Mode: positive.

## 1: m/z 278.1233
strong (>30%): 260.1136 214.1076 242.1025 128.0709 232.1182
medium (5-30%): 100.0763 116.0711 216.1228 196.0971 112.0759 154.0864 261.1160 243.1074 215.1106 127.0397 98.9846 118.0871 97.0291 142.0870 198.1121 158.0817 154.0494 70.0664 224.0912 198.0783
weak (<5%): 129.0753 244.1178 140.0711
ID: Ion C11H20NO7+, likely [M+H]+ of C11H19NO7; structure open. Observed at 0.3 min.
Structure candidates for C11H19NO7 [M+H]+, most likely first: O=C(CN1CCCC1C(=O)O)C(O)C(O)C(O)CO, p=25%; O=C(O)C1CCCN1CC1(O)OCC(O)C(O)C1O, p=12%; N-(1-Deoxy-1-fructosyl)proline, O=C(O)C1CCCN1CC1(O)OC(CO)C(O)C1O, p=7%; O=C(O)C1CCCN1C1C(O)OC(CO)C(O)C1O, p=5%; something else, p=51%
Peak formulas, by exact mass: 97.0291: C5H5O2+; 100.0763: C5H10NO+; 112.0759: C6H10NO+; 116.0711: C5H10NO2+; 118.0871: C5H12NO2+; 127.0397: C6H7O3+; 128.0709: C6H10NO2+; 140.0711: C7H10NO2+; 142.0870: C7H12NO2+; 154.0864: C8H12NO2+; 158.0817: C7H12NO3+; 196.0971: C10H14NO3+ (loss of CH6O4); 198.1121: C10H16NO3+ (loss of CH4O4); 214.1076: C10H16NO4+ (loss of CH2O2 + H2O); 216.1228: C10H18NO4+ (loss of CH2O3); 224.0912: C11H14NO4+ (loss of 3 H2O); 232.1182: C10H18NO5+ (loss of CH2O2); 242.1025: C11H16NO5+ (loss of 2 H2O); 260.1136: C11H18NO6+ (loss of H2O)

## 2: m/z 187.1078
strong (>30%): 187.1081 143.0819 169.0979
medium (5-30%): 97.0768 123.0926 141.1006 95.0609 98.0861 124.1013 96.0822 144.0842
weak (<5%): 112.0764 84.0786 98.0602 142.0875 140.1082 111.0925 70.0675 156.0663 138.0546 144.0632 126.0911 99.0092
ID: Ion C8H15N2O3+, likely [M+H]+ of C8H14N2O3; structure open. Observed at 0.3 min.
Peak formulas, by exact mass: 95.0609: C5H7N2+ (loss of C3H8O3); 97.0768: C5H9N2+ (loss of C3H6O3); 98.0602: C5H8NO+ (loss of C3H7NO2); 111.0925: C6H11N2+ (loss of C2H4O3); 112.0764: C6H10NO+ (loss of C2H5NO2); 123.0926: C7H11N2+ (loss of CH2O2 + H2O); 126.0911: C7H12NO+ (loss of CH3NO2); 138.0546: C7H8NO2+ (loss of CH7NO); 143.0819: C6H11N2O2+ (loss of C2H4O); 156.0663: C7H10NO3+ (loss of CH5N); 169.0979: C8H13N2O2+ (loss of H2O); 187.1081: C8H15N2O3+ precursor

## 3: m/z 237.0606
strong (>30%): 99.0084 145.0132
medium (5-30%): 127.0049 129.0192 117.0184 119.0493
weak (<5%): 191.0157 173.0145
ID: Ion C8H13O8+, likely [M+H]+ of C8H12O8; structure open. Observed at 0.5 min.
Structure candidates for C8H12O8 [M+H]+, most likely first: 2-(2-ethoxy-1-hydroxy-2-oxoethyl)-2-hydroxybutanedioic acid, CCOC(=O)C(O)C(O)(CC(=O)O)C(=O)O, p=18%; CCOC(=O)C(O)(CC(=O)O)C(O)C(=O)O (in silico), p=4%; 1-ethoxy-2-hydroxypropane-1,2,3-tricarboxylic acid, CCOC(C(=O)O)C(O)(CC(=O)O)C(=O)O, p=4%; something else, p=74%
Peak formulas, by exact mass: 99.0084: C4H3O3+; 117.0184: C4H5O4+; 129.0192: C5H5O4+; 145.0132: C5H5O5+ (loss of C3H8O3)

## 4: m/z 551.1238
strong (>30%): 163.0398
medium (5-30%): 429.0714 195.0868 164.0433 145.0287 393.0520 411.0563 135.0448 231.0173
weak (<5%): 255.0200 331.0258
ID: No confident match or formula. Observed at 1.0 min.

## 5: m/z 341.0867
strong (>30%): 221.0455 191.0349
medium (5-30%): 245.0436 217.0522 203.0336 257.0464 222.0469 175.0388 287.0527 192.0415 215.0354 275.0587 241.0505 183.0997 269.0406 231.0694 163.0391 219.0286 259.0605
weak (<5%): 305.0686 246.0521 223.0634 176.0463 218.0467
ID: Ion C15H17O9+, likely [M+H]+ of C15H16O9; structure open. Observed at 1.0 min.
Structure candidates for C15H16O9 [M+H]+, most likely first: O=c1ccoc2cc(O)c(C3OC(CO)C(O)C(O)C3O)c(O)c12, p=7%; O=c1ccoc2c(C3OC(CO)C(O)C(O)C3O)c(O)cc(O)c12, p=4%; 6-c-beta-d-glucopyranosyl-5,7-dihydroxycoumarin, O=c1ccc2c(O)c(C3OC(CO)C(O)C(O)C3O)c(O)cc2o1, p=4%; something else, p=85%
Peak formulas, by exact mass: 163.0391: C9H7O3+; 175.0388: C10H7O3+; 191.0349: C10H7O4+; 203.0336: C11H7O4+; 219.0286: C11H7O5+; 221.0455: C11H9O5+; 241.0505: C14H9O4+; 259.0605: C14H11O5+ (loss of CH6O4)

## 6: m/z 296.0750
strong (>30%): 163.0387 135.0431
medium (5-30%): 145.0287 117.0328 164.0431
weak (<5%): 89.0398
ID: Composition C13H14NO7+; not identified further. Observed at 1.3 min.
Peak formulas, by exact mass: 117.0328: C8H5O+; 145.0287: C9H5O2+; 163.0387: C9H7O3+

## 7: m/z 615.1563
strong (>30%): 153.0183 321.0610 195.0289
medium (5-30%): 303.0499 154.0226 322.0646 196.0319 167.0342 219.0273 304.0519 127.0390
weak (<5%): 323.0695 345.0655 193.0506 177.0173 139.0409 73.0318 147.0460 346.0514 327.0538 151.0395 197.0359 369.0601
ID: Composition C26H31O17+; not identified further. Likely class: Flavonoids. Observed at 1.6 min.
Peak formulas, by exact mass: 127.0390: C6H7O3+; 153.0183: C7H5O4+; 167.0342: C8H7O4+; 195.0289: C9H7O5+; 303.0499: C15H11O7+; 321.0610: C15H13O8+

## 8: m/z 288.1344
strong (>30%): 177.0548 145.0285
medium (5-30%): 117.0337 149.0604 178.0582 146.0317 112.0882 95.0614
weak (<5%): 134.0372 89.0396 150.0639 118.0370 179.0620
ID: Composition C15H18N3O3+; not identified further. Observed at 2.5 min.
Peak formulas, by exact mass: 95.0614: C5H7N2+; 117.0337: C8H5O+; 145.0285: C9H5O2+; 149.0604: C9H9O2+; 177.0548: C10H9O3+

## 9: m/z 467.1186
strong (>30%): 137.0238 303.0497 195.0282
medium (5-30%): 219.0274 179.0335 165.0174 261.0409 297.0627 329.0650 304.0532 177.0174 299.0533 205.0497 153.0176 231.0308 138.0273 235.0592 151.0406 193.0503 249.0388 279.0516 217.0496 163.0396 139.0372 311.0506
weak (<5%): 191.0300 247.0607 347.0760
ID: Ion C21H23O12+, likely [M+H]+ of C21H22O12; structure open. Observed at 2.9 min.
Peak formulas, by exact mass: 137.0238: C7H5O3+; 153.0176: C7H5O4+; 163.0396: C9H7O3+; 165.0174: C8H5O4+; 177.0174: C9H5O4+; 179.0335: C9H7O4+; 193.0503: C10H9O4+; 195.0282: C9H7O5+; 205.0497: C11H9O4+; 217.0496: C12H9O4+; 247.0607: C13H11O5+; 249.0388: C12H9O6+; 303.0497: C15H11O7+; 329.0650: C17H13O7+; 347.0760: C17H15O8+

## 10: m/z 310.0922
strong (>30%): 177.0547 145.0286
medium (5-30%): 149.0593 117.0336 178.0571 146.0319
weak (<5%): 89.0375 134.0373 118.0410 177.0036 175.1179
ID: Composition C14H16NO7+; not identified further. Observed at 3.1 min.
Peak formulas, by exact mass: 117.0336: C8H5O+; 145.0286: C9H5O2+; 149.0593: C9H9O2+; 177.0547: C10H9O3+

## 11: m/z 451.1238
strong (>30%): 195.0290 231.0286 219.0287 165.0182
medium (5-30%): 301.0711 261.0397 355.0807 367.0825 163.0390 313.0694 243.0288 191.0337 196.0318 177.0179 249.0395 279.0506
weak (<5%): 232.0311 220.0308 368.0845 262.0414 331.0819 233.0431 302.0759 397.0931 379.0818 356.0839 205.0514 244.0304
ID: 2-(3,4-dihydroxyphenyl)-5,7-dihydroxy-6-[3,4,5-trihydroxy-6-(hydroxymethyl)oxan-2-yl]-2,3-dihydrochromen-4-one, C21H22O11, [M+H]+, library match (level 2). SMILES O=C1CC(c2ccc(O)c(O)c2)Oc2cc(O)c(C3OC(CO)C(O)C(O)C3O)c(O)c21. Observed at 3.2 min.
Peak formulas, by exact mass: 163.0390: C9H7O3+; 165.0182: C8H5O4+; 177.0179: C9H5O4+; 191.0337: C10H7O4+; 195.0290: C9H7O5+; 219.0287: C11H7O5+; 231.0286: C12H7O5+; 243.0288: C13H7O5+; 249.0395: C12H9O6+; 261.0397: C13H9O6+; 279.0506: C13H11O7+; 301.0711: C16H13O6+; 331.0819: C17H15O7+; 355.0807: C19H15O7+ (loss of C2H8O4); 367.0825: C20H15O7+ (loss of CH8O4); 379.0818: C21H15O7+ (loss of H8O4); 397.0931: C21H17O8+ (loss of 3 H2O)

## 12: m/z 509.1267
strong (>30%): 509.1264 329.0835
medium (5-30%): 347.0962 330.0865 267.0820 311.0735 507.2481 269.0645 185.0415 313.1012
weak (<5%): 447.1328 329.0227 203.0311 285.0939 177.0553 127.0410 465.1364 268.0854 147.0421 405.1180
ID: Ion C21H26NaO13+, likely [M+Na]+ of C21H26O13; structure open. Observed at 3.3 min.
Peak formulas, by exact mass: 177.0553: C10H9O3+; 185.0415: C6H10NaO5+; 203.0311: C9H8NaO4+; 285.0939: C11H18NaO7+; 311.0735: C12H16NaO8+; 329.0835: C12H18NaO9+; 347.0962: C12H20NaO10+; 509.1264: C21H26NaO13+ precursor

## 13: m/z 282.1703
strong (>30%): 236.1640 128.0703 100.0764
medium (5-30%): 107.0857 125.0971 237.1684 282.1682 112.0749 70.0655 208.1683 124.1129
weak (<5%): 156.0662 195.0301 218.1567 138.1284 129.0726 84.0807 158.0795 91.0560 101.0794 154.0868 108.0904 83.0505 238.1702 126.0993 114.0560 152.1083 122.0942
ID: Ion C15H24NO4+, likely [M+H]+ of C15H23NO4; structure open. Observed at 3.3 min.
Structure candidates for C15H23NO4 [M+H]+, most likely first: Cycloheximide, CC1CC(C)C(=O)C(C(O)CC2CC(=O)NC(=O)C2)C1, p=15%; something else, p=85%
Peak formulas, by exact mass: 70.0655: C4H8N+; 84.0807: C5H10N+; 100.0764: C5H10NO+; 107.0857: C8H11+; 112.0749: C6H10NO+; 124.1129: C8H14N+; 125.0971: C8H13O+; 128.0703: C6H10NO2+; 138.1284: C9H16N+; 156.0662: C7H10NO3+; 236.1640: C14H22NO2+ (loss of CH2O2); 282.1682: C15H24NO4+ precursor

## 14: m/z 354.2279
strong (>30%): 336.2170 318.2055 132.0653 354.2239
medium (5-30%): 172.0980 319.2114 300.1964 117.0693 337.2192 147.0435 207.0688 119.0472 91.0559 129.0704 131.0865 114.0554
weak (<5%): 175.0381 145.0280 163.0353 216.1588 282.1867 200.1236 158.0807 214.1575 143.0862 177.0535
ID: Ion C19H32NO5+, likely [M+H]+ of C19H31NO5; structure open. Observed at 3.4 min.
Peak formulas, by exact mass: 114.0554: C5H8NO2+; 117.0693: C9H9+; 129.0704: C10H9+; 131.0865: C10H11+; 132.0653: C5H10NO3+; 145.0280: C9H5O2+; 147.0435: C9H7O2+; 216.1588: C11H22NO3+; 300.1964: C19H26NO2+ (loss of 3 H2O); 318.2055: C19H28NO3+ (loss of 2 H2O); 336.2170: C19H30NO4+ (loss of H2O); 354.2239: C19H32NO5+ precursor

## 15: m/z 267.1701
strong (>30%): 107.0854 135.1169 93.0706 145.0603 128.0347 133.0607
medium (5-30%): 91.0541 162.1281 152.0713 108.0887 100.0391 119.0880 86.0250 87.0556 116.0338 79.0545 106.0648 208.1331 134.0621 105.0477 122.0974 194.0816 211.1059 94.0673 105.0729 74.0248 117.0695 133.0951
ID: Composition C14H23N2O3+; not identified further. Observed at 3.5 min.
Peak formulas, by exact mass: 79.0545: C6H7+; 87.0556: C3H7N2O+; 91.0541: C7H7+; 93.0706: C7H9+; 100.0391: C4H6NO2+; 106.0648: C7H8N+; 107.0854: C8H11+; 116.0338: C4H6NO3+; 117.0695: C9H9+; 122.0974: C8H12N+; 128.0347: C5H6NO3+; 133.0607: C4H9N2O3+; 135.1169: C10H15+; 145.0603: C5H9N2O3+; 152.0713: C8H10NO2+; 162.1281: C11H16N+; 194.0816: C10H12NO3+ (loss of C4H11N); 208.1331: C12H18NO2+ (loss of C2H5NO)

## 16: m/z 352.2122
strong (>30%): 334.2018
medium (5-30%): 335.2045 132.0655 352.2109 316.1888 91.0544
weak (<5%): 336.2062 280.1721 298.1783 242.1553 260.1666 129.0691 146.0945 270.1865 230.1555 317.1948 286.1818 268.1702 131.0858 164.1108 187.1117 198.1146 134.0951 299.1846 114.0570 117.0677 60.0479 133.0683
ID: Ion C19H30NO5+, likely [M+H]+ of C19H29NO5; structure open. Observed at 3.5 min.
Peak formulas, by exact mass: 91.0544: C7H7+; 132.0655: C5H10NO3+; 334.2018: C19H28NO4+ (loss of H2O); 352.2109: C19H30NO5+ precursor

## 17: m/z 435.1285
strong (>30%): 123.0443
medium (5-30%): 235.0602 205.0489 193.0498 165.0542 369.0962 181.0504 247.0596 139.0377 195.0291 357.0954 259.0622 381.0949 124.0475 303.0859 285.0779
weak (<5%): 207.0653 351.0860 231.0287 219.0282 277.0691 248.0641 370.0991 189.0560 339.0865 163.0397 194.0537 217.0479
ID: Composition C21H23O10+; not identified further. Observed at 3.6 min.
Structure candidates for C21H24O11 [M+H-H2O]+, most likely first: Catechin 6-C-glucoside, OCC1OC(c2c(O)cc3c(c2O)CC(O)C(c2ccc(O)c(O)c2)O3)C(O)C(O)C1O, p=11%; epicatechin 8-C-beta-D-glucopyranoside, OCC1OC(c2c(O)cc(O)c3c2OC(c2ccc(O)c(O)c2)C(O)C3)C(O)C(O)C1O, p=6%; Aspalathin, O=C(CCc1ccc(O)c(O)c1)c1c(O)cc(O)c(C2OC(CO)C(O)C(O)C2O)c1O, p=5%; O=C(Cc1ccc(O)c(O)c1)Cc1c(O)cc(O)c(C2OC(CO)C(O)C(O)C2O)c1O, p=3%; something else, p=75%
Peak formulas, by exact mass: 123.0443: C7H7O2+; 165.0542: C9H9O3+; 181.0504: C9H9O4+; 193.0498: C10H9O4+; 195.0291: C9H7O5+; 205.0489: C11H9O4+; 207.0653: C11H11O4+; 235.0602: C12H11O5+; 247.0596: C13H11O5+; 303.0859: C16H15O6+; 351.0860: C20H15O6+ (loss of CH8O4); 369.0962: C20H17O7+ (loss of CH6O3)

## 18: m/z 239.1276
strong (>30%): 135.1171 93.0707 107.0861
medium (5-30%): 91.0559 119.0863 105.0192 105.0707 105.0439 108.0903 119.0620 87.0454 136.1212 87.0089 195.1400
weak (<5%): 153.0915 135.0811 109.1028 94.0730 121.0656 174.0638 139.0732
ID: Ion C13H19O4+, likely [M+H]+ of C13H18O4; structure open. Observed at 3.7 min.
Peak formulas, by exact mass: 93.0707: C7H9+; 105.0192: C3H5O4+; 105.0707: C8H9+; 107.0861: C8H11+; 119.0863: C9H11+; 135.0811: C9H11O+; 135.1171: C10H15+; 153.0915: C9H13O2+ (loss of C4H6O2)

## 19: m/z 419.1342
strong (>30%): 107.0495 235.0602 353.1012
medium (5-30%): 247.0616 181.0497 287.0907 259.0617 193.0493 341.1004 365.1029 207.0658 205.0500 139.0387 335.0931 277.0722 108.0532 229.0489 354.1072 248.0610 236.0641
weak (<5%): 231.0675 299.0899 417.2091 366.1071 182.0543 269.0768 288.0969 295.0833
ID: Composition C21H23O9+; not identified further. Observed at 3.9 min.
Peak formulas, by exact mass: 107.0495: C7H7O+; 139.0387: C7H7O3+; 181.0497: C9H9O4+; 193.0493: C10H9O4+; 205.0500: C11H9O4+; 207.0658: C11H11O4+; 229.0489: C13H9O4+; 235.0602: C12H11O5+; 287.0907: C16H15O5+; 353.1012: C20H17O6+ (loss of CH6O3); 365.1029: C21H17O6+ (loss of 3 H2O)

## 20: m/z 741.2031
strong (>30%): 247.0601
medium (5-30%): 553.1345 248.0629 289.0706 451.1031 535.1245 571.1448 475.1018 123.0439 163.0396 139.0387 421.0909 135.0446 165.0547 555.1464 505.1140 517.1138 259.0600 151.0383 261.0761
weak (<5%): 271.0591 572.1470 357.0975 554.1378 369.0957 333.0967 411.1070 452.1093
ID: Ion C36H37O17+, likely [M+H]+ of C36H36O17; structure open. Likely class: Flavonoids. Observed at 3.9 min.
Structure candidates for C36H36O17 [M+H]+, most likely first: 7-O-Glucopyranosylcatechin-(4alpha->8)-catechin, OCC1OC(Oc2cc(O)c3c(c2)OC(c2ccc(O)c(O)c2)C(O)C3c2c(O)cc(O)c3c2OC(c2ccc(O)c(O)c2)C(O)C3)C(O)C(O)C1O, p=15%; O=C(CCc1ccc(O)c(O)c1)c1c(O)c(C2OC(CO)C(O)C(O)C2O)c(O)c(C2c3c(O)cc(O)cc3OC(c3ccc(O)c(O)c3)C2O)c1O, p=15%; something else, p=70%
Peak formulas, by exact mass: 123.0439: C7H7O2+; 135.0446: C8H7O2+; 139.0387: C7H7O3+; 151.0383: C8H7O3+; 163.0396: C9H7O3+; 165.0547: C9H9O3+; 247.0601: C13H11O5+; 259.0600: C14H11O5+; 261.0761: C14H13O5+; 289.0706: C15H13O6+; 357.0975: C19H17O7+; 421.0909: C23H17O8+; 451.1031: C24H19O9+; 475.1018: C26H19O9+; 505.1140: C27H21O10+; 517.1138: C28H21O10+; 535.1245: C28H23O11+; 553.1345: C28H25O12+; 571.1448: C28H27O13+

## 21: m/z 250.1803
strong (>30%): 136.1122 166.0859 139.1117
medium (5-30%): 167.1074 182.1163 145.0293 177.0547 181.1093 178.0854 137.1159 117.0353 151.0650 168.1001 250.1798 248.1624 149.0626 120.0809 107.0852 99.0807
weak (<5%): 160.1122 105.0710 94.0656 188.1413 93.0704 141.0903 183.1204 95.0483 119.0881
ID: Composition C15H24NO2+; not identified further. Observed at 4.0 min.
Peak formulas, by exact mass: 94.0656: C6H8N+; 99.0807: C6H11O+; 105.0710: C8H9+; 107.0852: C8H11+; 120.0809: C8H10N+; 136.1122: C9H14N+; 139.1117: C9H15O+; 160.1122: C11H14N+ (loss of C4H10O2); 166.0859: C9H12NO2+ (loss of C6H12); 167.1074: C10H15O2+ (loss of C5H9N); 181.1093: C10H15NO2+•; 250.1798: C15H24NO2+ precursor

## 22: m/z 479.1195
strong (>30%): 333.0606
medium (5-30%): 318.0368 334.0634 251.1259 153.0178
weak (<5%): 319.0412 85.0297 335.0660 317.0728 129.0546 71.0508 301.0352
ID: Composition C22H23O12+; not identified further. Observed at 4.0 min.
Peak formulas, by exact mass: 153.0178: C7H5O4+; 318.0368: C15H10O8+•; 333.0606: C16H13O8+

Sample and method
Source given for the study: food metagenome
MS platform: maXis
Method: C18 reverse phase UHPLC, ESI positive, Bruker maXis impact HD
Food category: food_source_plant
Setting: solid material, frozen
Material: Tea_herbal
Extract: ethanol-water (19:1)
Study: GFOP - Food - Beverage - Data set 1
Accession: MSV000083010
